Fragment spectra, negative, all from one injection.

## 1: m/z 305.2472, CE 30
305.2473:999[C20H33O2- (precursor)] 287.2376:14[C20H31O-] 141.0153:8 261.2584:6[C19H33-]
Call: Ion formula C20H33O2-; adduct and structure open. Likely class: Fatty Acyls. May be an in-source fragment. Eluted at 2.2 min.

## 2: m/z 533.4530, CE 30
255.2317:999[C16H31O2-] 533.4530:315[C32H62NaO4- (precursor)]
Call: Ion formula C32H62NaO4-; adduct and structure open. Another ion of the same compound would help confirm this. Eluted at 2.3 min.

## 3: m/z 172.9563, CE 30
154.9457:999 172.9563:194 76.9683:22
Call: Ion formula C7H3Cl2O-; adduct and structure open. May be an in-source fragment. Eluted at 2.2 min.

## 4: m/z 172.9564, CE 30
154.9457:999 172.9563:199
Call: Ion formula C7H3Cl2O-; adduct and structure open. May be an in-source fragment. Eluted at 2.3 min.

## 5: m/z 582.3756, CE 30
283.2631:999[C18H35O2-] 508.3389:523[C25H51NO7P-] 224.0682:97[C7H15NO5P-] 199.0990:45
Call: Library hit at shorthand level: LPC 18:0 | C26H54NO7P | [M+CH3COO]-. The spectrum gives chain length, not branching or attachment site. Eluted at 2.2 min.

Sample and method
Species: Homo sapiens
Instrument: Thermo Q Exactive Plus Orbitrap
Preparation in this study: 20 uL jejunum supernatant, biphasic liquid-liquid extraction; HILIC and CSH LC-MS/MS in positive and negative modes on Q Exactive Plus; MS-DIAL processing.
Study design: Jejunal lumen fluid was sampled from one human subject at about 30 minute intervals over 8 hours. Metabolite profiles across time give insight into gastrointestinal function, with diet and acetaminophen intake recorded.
Sample metadata: method: CSH, negative mode; material: jejunum lumen supernatant; time: time point 14; factor: Time point 14
Title: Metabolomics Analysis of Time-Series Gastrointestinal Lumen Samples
